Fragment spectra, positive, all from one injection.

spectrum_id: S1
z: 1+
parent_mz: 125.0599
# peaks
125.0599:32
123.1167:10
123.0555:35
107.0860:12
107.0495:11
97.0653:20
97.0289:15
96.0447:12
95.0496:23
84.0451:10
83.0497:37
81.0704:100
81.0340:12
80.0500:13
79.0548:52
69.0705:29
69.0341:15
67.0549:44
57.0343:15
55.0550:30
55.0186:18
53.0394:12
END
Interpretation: Ion C7H9O2+, likely [M+H]+ of C7H8O2; structure open. (p = 0.76). Observed at 0.2 min.
Chance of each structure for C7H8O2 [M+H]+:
Gastrodigenin, OCc1ccc(O)cc1 8%
Methylhydroquinone, Cc1cc(O)ccc1O 7%
3-hydroxybenzyl alcohol, OCc1cccc(O)c1 4%
Salicyl alcohol, OCc1ccccc1O 3%
other 78%

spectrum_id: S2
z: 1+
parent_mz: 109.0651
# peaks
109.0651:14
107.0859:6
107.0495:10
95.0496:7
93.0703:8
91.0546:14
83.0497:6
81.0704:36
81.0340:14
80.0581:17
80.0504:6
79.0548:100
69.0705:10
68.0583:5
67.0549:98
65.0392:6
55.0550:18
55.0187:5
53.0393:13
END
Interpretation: Fragment formulas: 91.0546 C7H7+, 81.0704 C6H9+, 81.0340 C5H5O+, 79.0548 C6H7+, 67.0549 C5H7+, 55.0550 C4H7+. Composition C7H9O+; not identified further. (p = 1.00). Observed at 0.2 min.

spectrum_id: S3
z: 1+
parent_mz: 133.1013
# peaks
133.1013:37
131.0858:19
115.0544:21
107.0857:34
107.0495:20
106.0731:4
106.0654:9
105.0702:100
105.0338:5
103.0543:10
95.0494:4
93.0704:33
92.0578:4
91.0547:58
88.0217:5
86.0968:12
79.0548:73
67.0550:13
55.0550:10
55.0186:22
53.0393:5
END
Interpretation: Formula only (level 4): ion C10H13+; adduct uncertain. Observed at 0.2 min.

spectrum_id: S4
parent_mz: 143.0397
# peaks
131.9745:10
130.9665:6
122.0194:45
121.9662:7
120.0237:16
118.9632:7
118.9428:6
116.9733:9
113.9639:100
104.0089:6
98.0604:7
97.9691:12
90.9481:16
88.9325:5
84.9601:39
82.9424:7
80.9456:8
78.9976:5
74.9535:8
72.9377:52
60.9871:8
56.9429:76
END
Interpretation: Unassigned. Observed at 0.6 min.

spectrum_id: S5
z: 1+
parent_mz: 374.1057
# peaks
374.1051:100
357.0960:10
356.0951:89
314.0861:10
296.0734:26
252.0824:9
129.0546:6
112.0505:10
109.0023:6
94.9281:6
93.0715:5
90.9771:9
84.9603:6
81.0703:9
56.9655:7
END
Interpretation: Ion C13H21NNaO10+, likely [M+Na]+ of C13H21NO10; structure open. (p = 0.93). Observed at 0.7 min.
Chance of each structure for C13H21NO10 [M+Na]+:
N-Acetyl-9-O-acetylneuraminic acid, CC(=O)NC1C(O)CC(O)(C(=O)O)OC1C(O)C(O)COC(C)=O 21%
CC(=O)NC1C(OC(C)=O)CC(O)(C(=O)O)OC1C(O)C(O)CO 18%
7-O-Acetyl-N-acetylneuraminic acid, CC(=O)NC1C(O)CC(O)(C(=O)O)OC1C(OC(C)=O)C(O)CO 11%
CC(=O)N(C(C)=O)C1C(O)CC(O)(C(=O)O)OC1C(O)C(O)CO 4%
other 46%

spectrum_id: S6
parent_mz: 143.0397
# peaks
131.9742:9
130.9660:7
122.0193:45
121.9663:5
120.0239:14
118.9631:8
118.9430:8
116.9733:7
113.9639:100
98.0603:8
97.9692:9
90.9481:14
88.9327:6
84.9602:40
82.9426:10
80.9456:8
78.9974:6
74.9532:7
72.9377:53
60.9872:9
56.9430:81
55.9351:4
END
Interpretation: Unknown. Observed at 0.7 min.

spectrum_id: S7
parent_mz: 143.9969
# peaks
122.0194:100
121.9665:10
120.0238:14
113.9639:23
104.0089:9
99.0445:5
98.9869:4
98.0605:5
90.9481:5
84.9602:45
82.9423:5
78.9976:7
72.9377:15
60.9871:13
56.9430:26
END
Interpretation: Unknown. Observed at 1.1 min.

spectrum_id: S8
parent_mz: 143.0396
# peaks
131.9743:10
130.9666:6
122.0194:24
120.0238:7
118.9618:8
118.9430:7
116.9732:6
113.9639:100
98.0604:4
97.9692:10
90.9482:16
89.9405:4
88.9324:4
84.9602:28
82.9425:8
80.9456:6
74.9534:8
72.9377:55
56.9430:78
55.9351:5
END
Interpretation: Unassigned. Observed at 1.6 min.

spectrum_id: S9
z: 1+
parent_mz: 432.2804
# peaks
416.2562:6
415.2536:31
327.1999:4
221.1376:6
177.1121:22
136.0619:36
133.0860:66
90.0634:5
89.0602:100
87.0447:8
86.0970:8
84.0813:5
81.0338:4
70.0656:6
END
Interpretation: Fragments: 133.0860 C6H13O3+, 89.0602 C4H9O2+. Composition C18H42NO10+; not identified further. (p = 1.00). Observed at 2.2 min.

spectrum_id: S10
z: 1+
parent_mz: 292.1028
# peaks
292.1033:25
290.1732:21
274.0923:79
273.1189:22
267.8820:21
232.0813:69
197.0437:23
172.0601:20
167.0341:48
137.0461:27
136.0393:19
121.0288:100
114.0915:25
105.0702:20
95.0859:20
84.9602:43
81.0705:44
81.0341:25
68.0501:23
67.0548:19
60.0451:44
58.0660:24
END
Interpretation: Composition C11H18NO8+; not identified further. (p = 1.00). Observed at 2.2 min.

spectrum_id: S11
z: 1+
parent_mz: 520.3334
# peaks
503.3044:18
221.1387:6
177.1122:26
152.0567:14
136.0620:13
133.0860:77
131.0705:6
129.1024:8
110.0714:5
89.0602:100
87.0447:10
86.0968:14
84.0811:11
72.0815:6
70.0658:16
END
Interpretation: Composition C22H50NO12+; not identified further. Class: Organooxygen compounds. (p = 0.98). Observed at 2.2 min.

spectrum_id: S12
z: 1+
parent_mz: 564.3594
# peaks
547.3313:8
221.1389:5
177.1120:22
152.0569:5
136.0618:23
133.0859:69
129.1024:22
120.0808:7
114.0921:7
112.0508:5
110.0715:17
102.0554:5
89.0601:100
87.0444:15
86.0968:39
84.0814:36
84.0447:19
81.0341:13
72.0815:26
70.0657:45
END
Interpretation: Composition C24H54NO13+; not identified further. Class: Organooxygen compounds. (p = 0.99). Observed at 2.3 min.

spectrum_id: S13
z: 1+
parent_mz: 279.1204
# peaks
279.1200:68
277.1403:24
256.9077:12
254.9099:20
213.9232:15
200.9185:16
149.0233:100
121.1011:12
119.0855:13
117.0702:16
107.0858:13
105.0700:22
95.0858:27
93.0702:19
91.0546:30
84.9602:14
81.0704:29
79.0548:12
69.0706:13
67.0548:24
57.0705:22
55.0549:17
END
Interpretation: Composition C13H20NaO5+; not identified further. Another ion of the same compound would help confirm this. (p = 0.97). Observed at 2.3 min.

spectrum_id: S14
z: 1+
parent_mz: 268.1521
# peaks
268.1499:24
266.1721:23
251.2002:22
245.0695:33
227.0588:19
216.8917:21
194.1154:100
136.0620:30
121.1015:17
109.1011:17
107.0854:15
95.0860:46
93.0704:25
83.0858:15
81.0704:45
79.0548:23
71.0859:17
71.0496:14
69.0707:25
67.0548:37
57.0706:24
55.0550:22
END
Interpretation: Composition C12H23NNaO4+; not identified further. Another ion of the same compound would help confirm this. (p = 0.92). Observed at 2.4 min.

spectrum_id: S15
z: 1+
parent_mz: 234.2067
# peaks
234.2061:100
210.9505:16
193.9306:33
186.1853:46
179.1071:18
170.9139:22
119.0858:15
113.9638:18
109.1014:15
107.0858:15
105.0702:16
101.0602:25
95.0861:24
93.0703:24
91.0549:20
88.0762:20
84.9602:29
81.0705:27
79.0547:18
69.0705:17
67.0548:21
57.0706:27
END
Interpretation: Composition C12H28NO3+; not identified further. Another ion of the same compound would help confirm this. (p = 0.91). Observed at 2.4 min.

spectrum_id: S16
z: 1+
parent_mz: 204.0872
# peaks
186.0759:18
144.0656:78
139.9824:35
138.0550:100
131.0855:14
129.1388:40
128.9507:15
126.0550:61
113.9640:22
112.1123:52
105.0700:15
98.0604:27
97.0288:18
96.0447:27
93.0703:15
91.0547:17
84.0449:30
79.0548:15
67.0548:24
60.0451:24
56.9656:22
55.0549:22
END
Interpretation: Peaks explained: 144.0656 C6H10NO3+, 138.0550 C7H8NO2+, 126.0550 C6H8NO2+, 84.0449 C4H6NO+. Composition C8H14NO5+; not identified further. (p = 1.00). Observed at 2.4 min.

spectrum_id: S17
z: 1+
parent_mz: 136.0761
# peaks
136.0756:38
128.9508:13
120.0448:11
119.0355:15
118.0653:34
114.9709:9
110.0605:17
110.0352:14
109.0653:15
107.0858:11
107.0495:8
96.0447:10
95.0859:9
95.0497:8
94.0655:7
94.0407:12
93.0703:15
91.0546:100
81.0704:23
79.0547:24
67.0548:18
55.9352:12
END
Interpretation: Fragments: 118.0653 C8H8N+, 91.0546 C7H7+, 79.0547 C6H7+. Composition C8H10NO+; not identified further. (p = 1.00). Observed at 2.4 min.

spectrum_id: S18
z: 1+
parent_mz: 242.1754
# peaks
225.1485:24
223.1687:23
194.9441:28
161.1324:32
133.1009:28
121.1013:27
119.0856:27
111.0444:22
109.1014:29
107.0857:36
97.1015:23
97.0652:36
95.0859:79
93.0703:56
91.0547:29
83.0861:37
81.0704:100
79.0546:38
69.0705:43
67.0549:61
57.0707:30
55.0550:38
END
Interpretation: Fragments: 95.0859 C7H11+, 93.0703 C7H9+, 81.0704 C6H9+, 69.0705 C5H9+, 67.0549 C5H7+, 55.0550 C4H7+. Ion C13H24NO3+, likely [M+NH4]+ of C13H20O3; structure open. (p = 0.81). Observed at 2.5 min.

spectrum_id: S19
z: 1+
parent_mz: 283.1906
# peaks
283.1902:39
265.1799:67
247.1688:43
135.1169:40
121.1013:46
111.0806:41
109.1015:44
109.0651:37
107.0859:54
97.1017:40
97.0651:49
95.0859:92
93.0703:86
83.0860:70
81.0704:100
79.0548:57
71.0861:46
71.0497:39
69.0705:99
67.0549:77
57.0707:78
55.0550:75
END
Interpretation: Fragment formulas: 81.0704 C6H9+, 69.0705 C5H9+. Composition C16H27O4+; not identified further. (p = 0.99). Observed at 2.5 min.

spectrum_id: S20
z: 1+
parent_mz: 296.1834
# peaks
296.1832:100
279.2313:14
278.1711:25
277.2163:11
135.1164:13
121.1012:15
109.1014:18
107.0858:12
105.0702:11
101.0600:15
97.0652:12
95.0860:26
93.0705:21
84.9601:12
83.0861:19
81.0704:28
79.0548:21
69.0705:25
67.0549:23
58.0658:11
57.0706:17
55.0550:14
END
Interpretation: Composition C14H27NNaO4+; not identified further. Another ion of the same compound would help confirm this. (p = 0.94). Observed at 2.5 min.

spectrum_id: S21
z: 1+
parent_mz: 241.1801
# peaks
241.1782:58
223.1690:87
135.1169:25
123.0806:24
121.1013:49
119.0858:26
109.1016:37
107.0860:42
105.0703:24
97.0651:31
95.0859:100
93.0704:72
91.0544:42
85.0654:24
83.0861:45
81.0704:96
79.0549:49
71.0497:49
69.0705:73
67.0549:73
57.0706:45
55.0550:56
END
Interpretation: Unassigned. Observed at 2.5 min.

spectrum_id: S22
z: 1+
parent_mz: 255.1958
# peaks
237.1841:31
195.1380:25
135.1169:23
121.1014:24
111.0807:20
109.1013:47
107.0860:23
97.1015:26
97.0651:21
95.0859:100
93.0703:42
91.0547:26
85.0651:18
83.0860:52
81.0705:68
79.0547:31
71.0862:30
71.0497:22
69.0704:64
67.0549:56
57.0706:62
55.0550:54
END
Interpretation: Fragment formulas: 95.0859 C7H11+, 81.0705 C6H9+, 69.0704 C5H9+, 57.0706 C4H9+. Composition C15H27O3+; not identified further. (p = 1.00). Observed at 2.6 min.

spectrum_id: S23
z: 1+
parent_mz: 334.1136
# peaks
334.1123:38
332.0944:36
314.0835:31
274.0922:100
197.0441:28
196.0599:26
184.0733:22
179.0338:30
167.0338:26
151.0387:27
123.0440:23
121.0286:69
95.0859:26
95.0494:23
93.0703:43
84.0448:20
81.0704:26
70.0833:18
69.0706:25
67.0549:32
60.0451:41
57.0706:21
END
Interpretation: Composition C13H20NO9+; not identified further. (p = 0.99). Observed at 2.6 min.
Chance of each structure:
N-Acetyl-9-O-acetylneuraminic acid, CC(=O)NC1C(O)CC(O)(C(=O)O)OC1C(O)C(O)COC(C)=O as [M+H-H2O]+ 10%
CC(=O)NC1C(OC(C)=O)CC(O)(C(=O)O)OC1C(O)C(O)CO as [M+H-H2O]+ 7%
CC(=O)NC1C(O)CC2(OC(C)=O)OC1C(C(O)CO)OC2=O as [M+H]+ 4%
CC(=O)NC1C(O)CC(OC(C)=O)(C(=O)O)OC1C(O)C(O)CO as [M+H-H2O]+ 4%
other 75%

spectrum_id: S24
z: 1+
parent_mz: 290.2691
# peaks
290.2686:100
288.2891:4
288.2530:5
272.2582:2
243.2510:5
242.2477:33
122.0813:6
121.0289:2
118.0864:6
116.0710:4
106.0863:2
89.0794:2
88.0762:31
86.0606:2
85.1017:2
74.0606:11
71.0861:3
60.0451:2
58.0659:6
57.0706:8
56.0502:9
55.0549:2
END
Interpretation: Composition C16H36NO3+; not identified further. Class: Organonitrogen compounds. (p = 0.99). Observed at 2.6 min.

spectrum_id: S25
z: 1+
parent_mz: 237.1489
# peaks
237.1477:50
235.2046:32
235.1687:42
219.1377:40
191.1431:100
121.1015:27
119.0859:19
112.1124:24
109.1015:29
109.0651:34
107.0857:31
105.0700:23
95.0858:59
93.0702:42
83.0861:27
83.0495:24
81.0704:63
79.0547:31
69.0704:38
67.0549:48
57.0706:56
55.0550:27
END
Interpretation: Precursor ion composition C14H21O3+; no structure assigned. Observed at 2.7 min.

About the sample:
Source: Mus musculus
Acquired on: Q Exactive
Preparation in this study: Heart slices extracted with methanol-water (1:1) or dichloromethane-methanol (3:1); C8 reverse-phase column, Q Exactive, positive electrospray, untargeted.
This injection: material: heart slices; method: C8 column, positive mode, Q Exactive; latitude and longitude as deposited: 35.19 N, 97.44 W; extract: methanol-water (1:1)
Data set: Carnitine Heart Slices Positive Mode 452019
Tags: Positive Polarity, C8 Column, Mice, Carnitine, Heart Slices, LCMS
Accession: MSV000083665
